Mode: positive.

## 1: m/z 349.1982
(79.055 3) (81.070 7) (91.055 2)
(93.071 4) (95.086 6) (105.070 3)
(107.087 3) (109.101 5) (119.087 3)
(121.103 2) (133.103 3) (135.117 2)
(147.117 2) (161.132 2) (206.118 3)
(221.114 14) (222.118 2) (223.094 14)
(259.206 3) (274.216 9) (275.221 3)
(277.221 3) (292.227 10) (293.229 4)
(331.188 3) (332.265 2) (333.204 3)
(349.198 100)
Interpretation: Ion C18H30NaO5+, likely [M+Na]+ of C18H30O5; structure open. Estimated probability 0.97. Observed at 4.5 min.
Annotated peaks: 349.198 precursor; 331.188 C18H28NaO4+ loss of H2O; 223.094 C10H16NaO4+ loss of C8H14O; 221.114 C11H18NaO3+ loss of C7H12O2; 161.132 C12H17+ loss of C6H13NaO5; 147.117 C11H15+; 135.117 C10H15+; 109.101 C8H13+; 105.070 C8H9+; 95.086 C7H11+; 91.055 C7H7+; 81.070 C6H9+; 79.055 C6H7+

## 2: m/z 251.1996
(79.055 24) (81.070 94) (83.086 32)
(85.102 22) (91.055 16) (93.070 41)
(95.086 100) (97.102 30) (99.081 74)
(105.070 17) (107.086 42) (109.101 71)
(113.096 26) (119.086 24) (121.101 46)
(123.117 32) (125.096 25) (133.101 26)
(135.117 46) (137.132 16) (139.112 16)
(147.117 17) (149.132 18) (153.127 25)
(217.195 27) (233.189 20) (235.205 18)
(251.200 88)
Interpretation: The ion is C16H27O2+. Estimated probability 1.00. Observed at 4.5 min.
Annotated peaks: 251.200 precursor; 233.189 C16H25O+ loss of H2O; 153.127 C10H17O+ loss of C6H10O; 149.132 C11H17+ loss of C5H10O2; 147.117 C11H15+ loss of C5H12O2; 139.112 C9H15O+ loss of C7H12O; 137.132 C10H17+ loss of C6H10O2; 135.117 C10H15+ loss of C6H12O2; 125.096 C8H13O+ loss of C8H14O; 123.117 C9H15+ loss of C7H12O2; 119.086 C9H11+ loss of C7H16O2; 113.096 C7H13O+ loss of C9H14O; 109.101 C8H13+ loss of C8H14O2; 107.086 C8H11+ loss of C8H16O2; 105.070 C8H9+ loss of C8H18O2; 99.081 C6H11O+ loss of C10H16O; 97.102 C7H13+ loss of C9H14O2; 95.086 C7H11+ loss of C9H16O2; 93.070 C7H9+ loss of C9H18O2; 91.055 C7H7+ loss of C9H20O2; 85.102 C6H13+ loss of C10H14O2; 83.086 C6H11+ loss of C10H16O2; 81.070 C6H9+ loss of C10H18O2; 79.055 C6H7+ loss of C10H20O2

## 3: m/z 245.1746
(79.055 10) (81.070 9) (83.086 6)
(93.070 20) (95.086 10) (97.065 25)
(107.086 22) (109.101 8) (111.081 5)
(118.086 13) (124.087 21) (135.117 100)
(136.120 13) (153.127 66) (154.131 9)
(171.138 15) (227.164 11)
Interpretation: Ion C13H25O4+, likely [M+H]+ of C13H24O4; structure open. Estimated probability 0.94. Observed at 4.3 min.
Annotated peaks: 227.164 C13H23O3+ loss of H2O; 171.138 C10H19O2+ loss of C3H6O2; 153.127 C10H17O+ loss of C3H8O3; 135.117 C10H15+ loss of C3H10O4; 111.081 C7H11O+ loss of C6H14O3; 109.101 C8H13+ loss of C5H12O4; 107.086 C8H11+ loss of C5H14O4; 97.065 C6H9O+ loss of C7H16O3; 95.086 C7H11+ loss of C6H14O4; 93.070 C7H9+ loss of C6H16O4; 83.086 C6H11+ loss of C7H14O4; 81.070 C6H9+ loss of C7H16O4; 79.055 C6H7+ loss of C7H18O4

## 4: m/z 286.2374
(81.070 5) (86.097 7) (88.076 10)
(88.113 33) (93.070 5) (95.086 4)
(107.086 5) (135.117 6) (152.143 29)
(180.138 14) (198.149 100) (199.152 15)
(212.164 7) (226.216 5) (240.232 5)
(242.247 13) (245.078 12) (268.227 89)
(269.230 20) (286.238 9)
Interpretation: Ion C16H32NO3+, likely [M+H]+ of C16H31NO3; structure open. Estimated probability 0.99. Observed at 4.4 min.
Annotated peaks: 286.238 precursor; 268.227 C16H30NO2+ loss of H2O; 242.247 C15H32NO+ loss of CO2; 240.232 C15H30NO+ loss of CH2O2; 226.216 C14H28NO+ loss of C2H4O2; 212.164 C12H22NO2+ loss of C4H10O; 198.149 C11H20NO2+ loss of C5H12O; 152.143 C10H18N+ loss of C6H14O3; 135.117 C10H15+ loss of C6H17NO3; 107.086 C8H11+ loss of C8H21NO3; 95.086 C7H11+ loss of C9H21NO3; 93.070 C7H9+ loss of C9H23NO3; 88.113 C5H14N+ loss of C11H18O3; 88.076 C4H10NO+ loss of C12H22O2; 86.097 C5H12N+; 81.070 C6H9+
Ranked candidates for C16H31NO3 [M+H]+: CCCCCNC(=O)CCCCCCCCCC(=O)O (in silico) (6%); CCC(C)CNC(=O)CCCCCCCCCC(=O)O (in silico) (4%); something else (90%)

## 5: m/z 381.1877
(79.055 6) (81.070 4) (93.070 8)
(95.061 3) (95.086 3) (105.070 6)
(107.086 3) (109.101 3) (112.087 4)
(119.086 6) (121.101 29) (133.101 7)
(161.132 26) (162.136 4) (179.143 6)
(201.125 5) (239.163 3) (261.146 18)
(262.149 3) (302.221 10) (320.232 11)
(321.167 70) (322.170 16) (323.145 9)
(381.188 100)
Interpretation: Ion C18H30NaO7+, likely [M+Na]+ of C18H30O7; structure open. Estimated probability 0.97. Observed at 4.3 min.
Annotated peaks: 381.188 precursor; 321.167 C16H26NaO5+ loss of C2H4O2; 261.146 C14H22NaO3+ loss of C4H8O4; 201.125 C12H18NaO+ loss of C6H12O6; 179.143 C12H19O+; 161.132 C12H17+; 119.086 C9H11+; 109.101 C8H13+; 107.086 C8H11+; 105.070 C8H9+; 95.086 C7H11+; 93.070 C7H9+; 81.070 C6H9+; 79.055 C6H7+

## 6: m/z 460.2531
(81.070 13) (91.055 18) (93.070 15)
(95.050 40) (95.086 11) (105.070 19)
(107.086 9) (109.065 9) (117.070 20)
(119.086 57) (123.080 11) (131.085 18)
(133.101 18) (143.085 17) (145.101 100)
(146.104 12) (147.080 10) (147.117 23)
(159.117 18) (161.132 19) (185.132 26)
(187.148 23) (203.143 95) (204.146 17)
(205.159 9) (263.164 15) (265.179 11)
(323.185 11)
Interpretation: Ion C22H38NO9+, likely [M+NH4]+ of C22H34O9; structure open. Estimated probability 0.95. Observed at 4.4 min.
Annotated peaks: 323.185 C18H27O5+ loss of C4H11NO4; 265.179 C16H25O3+ loss of C6H13NO6; 263.164 C16H23O3+ loss of C6H15NO6; 205.159 C14H21O+; 203.143 C14H19O+; 187.148 C14H19+; 185.132 C14H17+; 161.132 C12H17+; 159.117 C12H15+; 147.117 C11H15+; 147.080 C10H11O+; 145.101 C11H13+; 143.085 C11H11+; 131.085 C10H11+; 123.080 C8H11O+; 119.086 C9H11+; 117.070 C9H9+; 109.065 C7H9O+; 107.086 C8H11+; 105.070 C8H9+; 95.086 C7H11+; 95.050 C6H7O+; 93.070 C7H9+; 91.055 C7H7+; 81.070 C6H9+

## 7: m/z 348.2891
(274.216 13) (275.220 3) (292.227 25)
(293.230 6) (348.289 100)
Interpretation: The ion is C22H38NO2+. Estimated probability 1.00. Observed at 4.4 min.
Annotated peaks: 348.289 precursor; 292.227 C18H30NO2+ loss of C4H8; 274.216 C18H28NO+ loss of C4H10O

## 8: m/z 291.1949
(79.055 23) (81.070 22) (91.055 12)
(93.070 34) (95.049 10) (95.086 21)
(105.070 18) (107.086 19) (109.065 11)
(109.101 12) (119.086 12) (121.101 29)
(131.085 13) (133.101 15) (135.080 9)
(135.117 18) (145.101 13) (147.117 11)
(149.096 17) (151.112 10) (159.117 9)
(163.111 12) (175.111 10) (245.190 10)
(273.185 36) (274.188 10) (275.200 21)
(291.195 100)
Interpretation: The ion is C18H27O3+. Estimated probability 1.00. Observed at 4.5 min.
Annotated peaks: 291.195 precursor; 273.185 C18H25O2+ loss of H2O; 245.190 C17H25O+ loss of CH2O2; 175.111 C12H15O+ loss of C6H12O2; 163.111 C11H15O+ loss of C7H12O2; 159.117 C12H15+ loss of C6H12O3; 151.112 C10H15O+ loss of C8H12O2; 149.096 C10H13O+ loss of C8H14O2; 147.117 C11H15+ loss of C7H12O3; 145.101 C11H13+ loss of C7H14O3; 135.117 C10H15+ loss of C8H12O3; 135.080 C9H11O+ loss of C9H16O2; 131.085 C10H11+ loss of C8H16O3; 119.086 C9H11+ loss of C9H16O3; 109.101 C8H13+ loss of C10H14O3; 109.065 C7H9O+ loss of C11H18O2; 107.086 C8H11+ loss of C10H16O3; 105.070 C8H9+ loss of C10H18O3; 95.086 C7H11+ loss of C11H16O3; 95.049 C6H7O+ loss of C12H20O2; 93.070 C7H9+ loss of C11H18O3; 91.055 C7H7+; 81.070 C6H9+; 79.055 C6H7+

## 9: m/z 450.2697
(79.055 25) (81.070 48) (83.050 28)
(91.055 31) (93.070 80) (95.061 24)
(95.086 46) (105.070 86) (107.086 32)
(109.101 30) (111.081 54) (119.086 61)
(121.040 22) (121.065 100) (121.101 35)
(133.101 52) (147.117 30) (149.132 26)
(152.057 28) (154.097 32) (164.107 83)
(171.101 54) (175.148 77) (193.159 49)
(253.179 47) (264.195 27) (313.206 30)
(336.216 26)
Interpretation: The ion is C21H40NO9+. Estimated probability 0.98. Observed at 4.3 min.
Annotated peaks: 336.216 C19H30NO4+ loss of C2H10O5; 253.179 C15H25O3+ loss of C6H15NO6; 193.159 C13H21O+; 175.148 C13H19+; 171.101 C9H15O3+; 164.107 C10H14NO+; 149.132 C11H17+; 147.117 C11H15+; 121.065 C8H9O+; 119.086 C9H11+; 111.081 C7H11O+; 109.101 C8H13+; 107.086 C8H11+; 105.070 C8H9+; 95.086 C7H11+; 93.070 C7H9+; 91.055 C7H7+; 83.050 C5H7O+; 81.070 C6H9+; 79.055 C6H7+

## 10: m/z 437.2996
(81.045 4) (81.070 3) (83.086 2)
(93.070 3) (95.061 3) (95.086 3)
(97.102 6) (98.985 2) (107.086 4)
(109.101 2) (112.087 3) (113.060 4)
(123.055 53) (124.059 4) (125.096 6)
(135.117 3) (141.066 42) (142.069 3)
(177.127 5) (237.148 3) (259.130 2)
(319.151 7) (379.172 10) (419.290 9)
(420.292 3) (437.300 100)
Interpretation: Ion C24H41N2O5+, likely [M+H]+ of C24H40N2O5; structure open. Estimated probability 0.74. Observed at 4.3 min.
Annotated peaks: 437.300 precursor; 419.290 C24H39N2O4+ loss of H2O; 259.130 C11H19N2O5+ loss of C13H22; 237.148 C14H21O3+; 177.127 C12H17O+; 141.066 C6H9N2O2+; 135.117 C10H15+; 125.096 C8H13O+; 123.055 C6H7N2O+; 113.060 C6H9O2+; 109.101 C8H13+; 107.086 C8H11+; 97.102 C7H13+; 95.086 C7H11+; 95.061 C5H7N2+; 93.070 C7H9+; 83.086 C6H11+; 81.070 C6H9+; 81.045 C4H5N2+

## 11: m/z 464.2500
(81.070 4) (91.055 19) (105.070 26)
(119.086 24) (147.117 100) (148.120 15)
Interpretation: Ion C21H38NO10+, likely [M+NH4]+ of C21H34O10; structure open. Estimated probability 0.95. Observed at 4.5 min.
Annotated peaks: 147.117 C11H15+; 119.086 C9H11+; 105.070 C8H9+; 91.055 C7H7+; 81.070 C6H9+

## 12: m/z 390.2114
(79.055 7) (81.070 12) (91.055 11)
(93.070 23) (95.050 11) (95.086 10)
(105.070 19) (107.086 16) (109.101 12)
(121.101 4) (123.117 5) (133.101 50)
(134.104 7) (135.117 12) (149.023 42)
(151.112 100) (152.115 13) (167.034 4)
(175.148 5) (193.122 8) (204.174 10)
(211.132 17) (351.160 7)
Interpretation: Ion C18H32NO8+, likely [M+NH4]+ of C18H28O8; structure open. Estimated probability 0.97. Observed at 4.5 min.
Annotated peaks: 211.132 C12H19O3+ loss of C6H13NO5; 204.174 C14H22N+ loss of C4H10O8; 193.122 C12H17O2+ loss of C6H15NO6; 175.148 C13H19+; 167.034 C8H7O4+; 151.112 C10H15O+; 149.023 C8H5O3+; 135.117 C10H15+; 123.117 C9H15+; 109.101 C8H13+; 107.086 C8H11+; 105.070 C8H9+; 95.086 C7H11+; 95.050 C6H7O+; 93.070 C7H9+; 91.055 C7H7+; 81.070 C6H9+; 79.055 C6H7+

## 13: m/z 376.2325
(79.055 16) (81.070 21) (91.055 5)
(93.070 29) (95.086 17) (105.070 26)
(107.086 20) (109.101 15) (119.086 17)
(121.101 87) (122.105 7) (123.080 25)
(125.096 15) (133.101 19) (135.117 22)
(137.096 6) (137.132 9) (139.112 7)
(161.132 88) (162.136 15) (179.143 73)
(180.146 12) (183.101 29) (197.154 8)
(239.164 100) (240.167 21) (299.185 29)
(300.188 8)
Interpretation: Ion C18H34NO7+, likely [M+NH4]+ of C18H30O7; structure open. Estimated probability 0.99. Observed at 4.4 min.
Annotated peaks: 299.185 C16H27O5+ loss of C2H7NO2; 239.164 C14H23O3+ loss of C4H11NO4; 197.154 C12H21O2+ loss of C6H13NO5; 183.101 C10H15O3+ loss of C8H19NO4; 179.143 C12H19O+ loss of C6H15NO6; 161.132 C12H17+; 139.112 C9H15O+; 137.132 C10H17+; 137.096 C9H13O+; 135.117 C10H15+; 125.096 C8H13O+; 123.080 C8H11O+; 119.086 C9H11+; 109.101 C8H13+; 107.086 C8H11+; 105.070 C8H9+; 95.086 C7H11+; 93.070 C7H9+; 91.055 C7H7+; 81.070 C6H9+; 79.055 C6H7+

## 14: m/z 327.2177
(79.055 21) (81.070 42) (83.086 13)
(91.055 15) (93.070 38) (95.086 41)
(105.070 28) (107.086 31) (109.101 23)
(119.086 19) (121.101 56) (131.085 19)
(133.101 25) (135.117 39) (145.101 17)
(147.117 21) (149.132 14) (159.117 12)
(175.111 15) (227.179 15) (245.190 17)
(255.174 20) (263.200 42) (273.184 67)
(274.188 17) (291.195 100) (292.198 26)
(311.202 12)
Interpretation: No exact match. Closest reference: FA 18:2;O3 ([M+H-H2O]+ 311.2217), shifted by +15.9949 (+O). Ion formula C18H31O5+. Reads as an extra oxygen (hydroxylated or oxidized form). Treat the relationship as a lead only. Observed at 4.4 min.
Annotated peaks: 291.195 C18H27O3+ loss of 2 H2O; 273.184 C18H25O2+ loss of 3 H2O; 255.174 C18H23O+ loss of H8O4; 245.190 C17H25O+ loss of CH6O4; 175.111 C12H15O+ loss of C6H16O4; 159.117 C12H15+ loss of C6H16O5; 149.132 C11H17+ loss of C7H14O5; 147.117 C11H15+ loss of C7H16O5; 145.101 C11H13+ loss of C7H18O5; 135.117 C10H15+ loss of C8H16O5; 131.085 C10H11+ loss of C8H20O5; 119.086 C9H11+; 109.101 C8H13+; 107.086 C8H11+; 105.070 C8H9+; 95.086 C7H11+; 93.070 C7H9+; 91.055 C7H7+; 83.086 C6H11+; 81.070 C6H9+; 79.055 C6H7+

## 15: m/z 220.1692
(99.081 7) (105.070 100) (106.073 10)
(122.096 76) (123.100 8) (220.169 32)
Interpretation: Ion C14H22NO+, likely [M+H]+ of C14H21NO; structure open. Estimated probability 1.00. Observed at 4.4 min.
Annotated peaks: 220.169 precursor; 122.096 C8H12N+ loss of C6H10O; 105.070 C8H9+ loss of C6H13NO; 99.081 C6H11O+ loss of C8H11N
Ranked candidates for C14H21NO [M+H]+: 3-methyl-N-(2-phenylethyl)pentanamide, CCC(C)CC(=O)NCCc1ccccc1 (13%); Phenylethylamide 219.2, CCCCCC(=O)NCCc1ccccc1 (9%); something else (78%)

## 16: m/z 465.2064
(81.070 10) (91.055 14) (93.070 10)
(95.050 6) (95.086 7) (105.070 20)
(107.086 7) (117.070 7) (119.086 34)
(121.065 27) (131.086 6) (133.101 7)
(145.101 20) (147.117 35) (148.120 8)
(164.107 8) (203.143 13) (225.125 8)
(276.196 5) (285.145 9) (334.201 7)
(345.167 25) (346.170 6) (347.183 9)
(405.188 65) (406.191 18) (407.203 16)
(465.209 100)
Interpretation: Ion C22H34NaO9+, likely [M+Na]+ of C22H34O9; structure open. Estimated probability 0.95. Observed at 4.4 min.
Annotated peaks: 465.209 precursor; 407.203 C20H32NaO7+ loss of C2H2O2; 405.188 C20H30NaO7+ loss of C2H4O2; 347.183 C18H28NaO5+ loss of C4H6O4; 345.167 C18H26NaO5+ loss of C4H8O4; 285.145 C16H22NaO3+ loss of C6H12O6; 225.125 C14H18NaO+; 203.143 C14H19O+; 147.117 C11H15+; 145.101 C11H13+; 131.086 C10H11+; 121.065 C8H9O+; 119.086 C9H11+; 117.070 C9H9+; 107.086 C8H11+; 105.070 C8H9+; 95.086 C7H11+; 95.050 C6H7O+; 93.070 C7H9+; 91.055 C7H7+; 81.070 C6H9+

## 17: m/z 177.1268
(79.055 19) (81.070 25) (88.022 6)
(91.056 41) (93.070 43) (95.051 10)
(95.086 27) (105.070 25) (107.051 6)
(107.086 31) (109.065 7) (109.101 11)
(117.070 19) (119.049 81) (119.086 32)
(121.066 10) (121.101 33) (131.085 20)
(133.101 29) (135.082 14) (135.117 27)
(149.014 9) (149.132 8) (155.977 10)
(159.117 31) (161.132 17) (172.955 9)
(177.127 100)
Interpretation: The ion is C12H17O+. Estimated probability 1.00. Observed at 4.3 min.
Annotated peaks: 177.127 precursor; 159.117 C12H15+ loss of H2O; 149.132 C11H17+ loss of CO; 135.117 C10H15+ loss of C2H2O; 131.085 C10H11+ loss of C2H6O; 119.086 C9H11+ loss of C3H6O; 119.049 C8H7O+ loss of C4H10; 117.070 C9H9+ loss of C3H8O; 109.101 C8H13+ loss of C4H4O; 109.065 C7H9O+ loss of C5H8; 107.086 C8H11+ loss of C4H6O; 105.070 C8H9+ loss of C4H8O; 95.086 C7H11+ loss of C5H6O; 93.070 C7H9+ loss of C5H8O; 81.070 C6H9+ loss of C6H8O; 79.055 C6H7+ loss of C6H10O

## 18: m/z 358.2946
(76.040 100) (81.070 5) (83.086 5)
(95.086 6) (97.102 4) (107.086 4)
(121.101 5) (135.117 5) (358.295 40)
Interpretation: The ion is C20H40NO4+. Estimated probability 1.00. Observed at 4.4 min.
Annotated peaks: 358.295 precursor; 135.117 C10H15+; 107.086 C8H11+; 97.102 C7H13+; 95.086 C7H11+; 83.086 C6H11+; 81.070 C6H9+; 76.040 C2H6NO2+

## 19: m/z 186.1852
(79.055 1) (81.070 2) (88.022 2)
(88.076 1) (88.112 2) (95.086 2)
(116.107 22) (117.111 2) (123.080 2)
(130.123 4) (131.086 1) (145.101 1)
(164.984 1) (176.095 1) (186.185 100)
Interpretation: Ion C11H24NO+, likely [M+H]+ of C11H23NO; structure open. Estimated probability 0.98. Observed at 4.4 min.
Annotated peaks: 186.185 precursor; 130.123 C7H16NO+ loss of C4H8; 116.107 C6H14NO+ loss of C5H10; 95.086 C7H11+ loss of C4H13NO; 88.112 C5H14N+ loss of C6H10O; 88.076 C4H10NO+ loss of C7H14; 81.070 C6H9+ loss of C5H15NO; 79.055 C6H7+ loss of C5H17NO

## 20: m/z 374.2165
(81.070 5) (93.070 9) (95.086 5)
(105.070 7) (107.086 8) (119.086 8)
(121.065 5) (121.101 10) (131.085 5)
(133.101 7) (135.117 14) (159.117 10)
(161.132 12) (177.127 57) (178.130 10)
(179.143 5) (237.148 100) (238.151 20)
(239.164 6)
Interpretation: Ion C18H32NO7+, likely [M+NH4]+ of C18H28O7; structure open. Estimated probability 0.96. Observed at 4.3 min.
Annotated peaks: 239.164 C14H23O3+ loss of C4H9NO4; 237.148 C14H21O3+ loss of C4H11NO4; 179.143 C12H19O+ loss of C6H13NO6; 177.127 C12H17O+ loss of C6H15NO6; 161.132 C12H17+; 159.117 C12H15+; 135.117 C10H15+; 131.085 C10H11+; 121.065 C8H9O+; 119.086 C9H11+; 107.086 C8H11+; 105.070 C8H9+; 95.086 C7H11+; 93.070 C7H9+; 81.070 C6H9+

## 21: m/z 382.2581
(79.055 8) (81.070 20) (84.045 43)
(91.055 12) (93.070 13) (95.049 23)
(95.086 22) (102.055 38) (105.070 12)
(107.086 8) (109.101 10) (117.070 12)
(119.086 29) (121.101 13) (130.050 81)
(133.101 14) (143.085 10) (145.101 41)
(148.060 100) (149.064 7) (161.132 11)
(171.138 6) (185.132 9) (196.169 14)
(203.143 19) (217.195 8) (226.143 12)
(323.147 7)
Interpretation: Ion C21H36NO5+, likely [M+H]+ of C21H35NO5; structure open. Likely class: Carboxylic acids and derivatives. Estimated probability 0.92. Observed at 4.5 min.
Annotated peaks: 226.143 C12H20NO3+ loss of C9H16O2; 217.195 C16H25+ loss of C5H11NO5; 203.143 C14H19O+ loss of C7H17NO4; 196.169 C12H22NO+ loss of C9H14O4; 185.132 C14H17+ loss of C7H19NO5; 171.138 C10H19O2+; 161.132 C12H17+; 148.060 C5H10NO4+; 145.101 C11H13+; 143.085 C11H11+; 130.050 C5H8NO3+; 119.086 C9H11+; 117.070 C9H9+; 109.101 C8H13+; 107.086 C8H11+; 105.070 C8H9+; 102.055 C4H8NO2+; 95.086 C7H11+; 95.049 C6H7O+; 93.070 C7H9+; 91.055 C7H7+; 84.045 C4H6NO+; 81.070 C6H9+; 79.055 C6H7+

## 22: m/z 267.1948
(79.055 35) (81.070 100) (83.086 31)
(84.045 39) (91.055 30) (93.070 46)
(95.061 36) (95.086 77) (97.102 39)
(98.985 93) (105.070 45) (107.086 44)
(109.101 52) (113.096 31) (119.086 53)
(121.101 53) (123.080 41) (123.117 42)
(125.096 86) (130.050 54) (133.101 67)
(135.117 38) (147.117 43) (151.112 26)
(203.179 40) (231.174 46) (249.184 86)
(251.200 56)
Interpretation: The ion is C16H27O3+. Estimated probability 0.99. Observed at 4.3 min.
Annotated peaks: 249.184 C16H25O2+ loss of H2O; 231.174 C16H23O+ loss of 2 H2O; 203.179 C15H23+ loss of CH2O2 + H2O; 151.112 C10H15O+ loss of C6H12O2; 147.117 C11H15+ loss of C5H12O3; 135.117 C10H15+ loss of C6H12O3; 125.096 C8H13O+ loss of C8H14O2; 123.117 C9H15+ loss of C7H12O3; 123.080 C8H11O+ loss of C8H16O2; 119.086 C9H11+ loss of C7H16O3; 113.096 C7H13O+ loss of C9H14O2; 109.101 C8H13+ loss of C8H14O3; 107.086 C8H11+ loss of C8H16O3; 105.070 C8H9+ loss of C8H18O3; 97.102 C7H13+ loss of C9H14O3; 95.086 C7H11+ loss of C9H16O3; 93.070 C7H9+ loss of C9H18O3; 91.055 C7H7+ loss of C9H20O3; 83.086 C6H11+ loss of C10H16O3; 81.070 C6H9+ loss of C10H18O3; 79.055 C6H7+ loss of C10H20O3

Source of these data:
Organism or sample type: Homo sapiens
Mass spectrometer: Q Exactive
Study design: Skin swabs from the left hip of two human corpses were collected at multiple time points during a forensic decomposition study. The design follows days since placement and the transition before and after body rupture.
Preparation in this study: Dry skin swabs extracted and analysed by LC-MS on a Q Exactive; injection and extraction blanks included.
Material: skin swab, left hip (dry swab)
Time: 12 days since placement
Clinical group: post rupture
Data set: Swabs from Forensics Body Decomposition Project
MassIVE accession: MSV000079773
